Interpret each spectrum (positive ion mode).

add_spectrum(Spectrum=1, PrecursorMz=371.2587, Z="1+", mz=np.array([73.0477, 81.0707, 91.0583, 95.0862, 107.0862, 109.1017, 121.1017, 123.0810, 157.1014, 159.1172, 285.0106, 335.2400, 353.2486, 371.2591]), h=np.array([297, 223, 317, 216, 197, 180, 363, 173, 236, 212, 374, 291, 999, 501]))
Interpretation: The ion is C24H35O3+. Eluted at 13.3 min.
Peak formulas, by exact mass: 81.0707 C6H9+ | 95.0862 C7H11+ | 107.0862 C8H11+ | 109.1017 C8H13+ | 121.1017 C9H13+ | 123.0810 C8H11O+ | 157.1014 C12H13+ | 159.1172 C12H15+ | 335.2400 C24H31O+ | 353.2486 C24H33O2+ | 371.2591 C24H35O3+ precursor
Candidates, with the chance of each: CC(CCC(=O)O)C1CCC2C3C(=O)C(O)C4CC(O)CCC4(C)C3CCC12C as [M+H-2H2O]+ (0.06) | 3-Oxo-5beta-chola-7,9(11)-dien-24-oic Acid, CC(CCC(=O)O)C1CCC2C3=CCC4CC(=O)CCC4(C)C3=CCC21C as [M+H]+ (0.06) | 7alpha-hydroxy-3-oxochol-4-en-24-oate, CC(CCC(=O)O)C1CCC2C3C(O)CC4=CC(=O)CCC4(C)C3CCC12C as [M+H-H2O]+ (0.04) | other (0.84)

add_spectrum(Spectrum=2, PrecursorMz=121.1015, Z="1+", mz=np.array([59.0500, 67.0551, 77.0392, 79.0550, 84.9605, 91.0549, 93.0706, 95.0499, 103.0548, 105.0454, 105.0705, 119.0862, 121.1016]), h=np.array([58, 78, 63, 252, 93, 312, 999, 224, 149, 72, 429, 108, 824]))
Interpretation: The ion is C9H13+. Eluted at 13.3 min.
Peak formulas, by exact mass: 67.0551 C5H7+ | 77.0392 C6H5+ | 79.0550 C6H7+ | 91.0549 C7H7+ | 93.0706 C7H9+ | 105.0705 C8H9+ | 121.1016 C9H13+ precursor
Candidates for C9H14O [M+H-H2O]+, with the chance of each: 2-methylocta-3,5,7-trien-2-ol, C=CC=CC=CC(C)(C)O (0.13) | nona-3,5,7-trien-2-ol, CC=CC=CC=CC(C)O (0.09) | 2,6-dimethylhept-5-en-3-yn-2-ol, CC(C)=CC#CC(C)(C)O (0.04) | other (0.74)

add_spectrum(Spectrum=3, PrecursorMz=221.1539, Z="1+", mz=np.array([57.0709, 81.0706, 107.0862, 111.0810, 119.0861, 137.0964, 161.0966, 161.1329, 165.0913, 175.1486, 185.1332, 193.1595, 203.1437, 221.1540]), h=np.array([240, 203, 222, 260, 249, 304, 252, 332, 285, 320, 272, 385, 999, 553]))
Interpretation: The ion is C14H21O2+. Eluted at 13.3 min.
Peak formulas, by exact mass: 57.0709 C4H9+ | 81.0706 C6H9+ | 107.0862 C8H11+ | 111.0810 C7H11O+ | 119.0861 C9H11+ | 137.0964 C9H13O+ | 161.0966 C11H13O+ | 161.1329 C12H17+ | 165.0913 C10H13O2+ | 175.1486 C13H19+ | 185.1332 C14H17+ | 193.1595 C13H21O+ | 203.1437 C14H19O+ | 221.1540 C14H21O2+ precursor

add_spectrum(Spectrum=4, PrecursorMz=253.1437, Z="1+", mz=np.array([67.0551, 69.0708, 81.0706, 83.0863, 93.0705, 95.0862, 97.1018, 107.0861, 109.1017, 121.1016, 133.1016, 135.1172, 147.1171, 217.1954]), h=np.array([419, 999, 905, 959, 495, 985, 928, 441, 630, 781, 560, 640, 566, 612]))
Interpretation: The ion is C14H21O4+. Eluted at 13.3 min.
Peak formulas, by exact mass: 67.0551 C5H7+ | 69.0708 C5H9+ | 81.0706 C6H9+ | 83.0863 C6H11+ | 93.0705 C7H9+ | 95.0862 C7H11+ | 97.1018 C7H13+ | 107.0861 C8H11+ | 109.1017 C8H13+ | 121.1016 C9H13+ | 133.1016 C10H13+ | 135.1172 C10H15+ | 147.1171 C11H15+

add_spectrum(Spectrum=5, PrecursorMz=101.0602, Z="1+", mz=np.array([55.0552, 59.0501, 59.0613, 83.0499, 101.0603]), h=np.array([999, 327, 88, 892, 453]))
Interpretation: The ion is C5H9O2+. Likely class: Lactones. Eluted at 13.3 min.
Peak formulas, by exact mass: 55.0552 C4H7+ | 59.0501 C3H7O+ | 83.0499 C5H7O+ | 101.0603 C5H9O2+ precursor

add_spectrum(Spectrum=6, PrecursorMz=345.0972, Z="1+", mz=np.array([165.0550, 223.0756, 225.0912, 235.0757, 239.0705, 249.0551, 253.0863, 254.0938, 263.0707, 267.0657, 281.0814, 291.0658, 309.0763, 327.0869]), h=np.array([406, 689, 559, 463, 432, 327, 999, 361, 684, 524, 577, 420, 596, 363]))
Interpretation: Ion C18H17O7+, likely [M+H]+ of C18H16O7; structure open. Eluted at 13.3 min.
Peak formulas, by exact mass: 165.0550 C9H9O3+ | 223.0756 C15H11O2+ | 225.0912 C15H13O2+ | 235.0757 C16H11O2+ | 239.0705 C15H11O3+ | 249.0551 C16H9O3+ | 253.0863 C16H13O3+ | 254.0938 C16H14O3+• | 263.0707 C17H11O3+ | 267.0657 C16H11O4+ | 281.0814 C17H13O4+ | 291.0658 C18H11O4+ | 309.0763 C18H13O5+ | 327.0869 C18H15O6+

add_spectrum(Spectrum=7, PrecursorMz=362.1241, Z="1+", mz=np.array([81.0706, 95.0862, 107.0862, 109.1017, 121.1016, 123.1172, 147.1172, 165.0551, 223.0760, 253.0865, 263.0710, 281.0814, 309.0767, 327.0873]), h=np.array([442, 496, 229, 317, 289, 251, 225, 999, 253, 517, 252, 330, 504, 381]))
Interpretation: Ion C18H20NO7+, likely [M+NH4]+ of C18H16O7; structure open. Eluted at 13.3 min.
Peak formulas, by exact mass: 81.0706 C6H9+ | 95.0862 C7H11+ | 107.0862 C8H11+ | 109.1017 C8H13+ | 121.1016 C9H13+ | 123.1172 C9H15+ | 147.1172 C11H15+ | 165.0551 C9H9O3+ | 223.0760 C15H11O2+ | 253.0865 C16H13O3+ | 263.0710 C17H11O3+ | 281.0814 C17H13O4+ | 309.0767 C18H13O5+ | 327.0873 C18H15O6+

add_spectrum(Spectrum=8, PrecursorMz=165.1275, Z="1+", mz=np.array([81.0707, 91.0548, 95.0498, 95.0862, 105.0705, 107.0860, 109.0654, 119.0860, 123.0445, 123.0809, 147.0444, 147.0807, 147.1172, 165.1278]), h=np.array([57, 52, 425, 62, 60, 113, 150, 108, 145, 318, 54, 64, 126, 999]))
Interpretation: The ion is C11H17O+. Eluted at 13.4 min.
Peak formulas, by exact mass: 81.0707 C6H9+ | 91.0548 C7H7+ | 95.0498 C6H7O+ | 95.0862 C7H11+ | 105.0705 C8H9+ | 107.0860 C8H11+ | 109.0654 C7H9O+ | 119.0860 C9H11+ | 123.0809 C8H11O+ | 147.1172 C11H15+ | 165.1278 C11H17O+ precursor

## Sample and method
Organism: Mus musculus
Instrument: Q-Exactive
Study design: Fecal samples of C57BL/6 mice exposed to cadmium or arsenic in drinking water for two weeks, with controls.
Run details: time: 2 weeks exposure; method: nanoLC Q-Exactive positive DDA; material: feces; medium: drinking water; strain: C57BL/6
Title: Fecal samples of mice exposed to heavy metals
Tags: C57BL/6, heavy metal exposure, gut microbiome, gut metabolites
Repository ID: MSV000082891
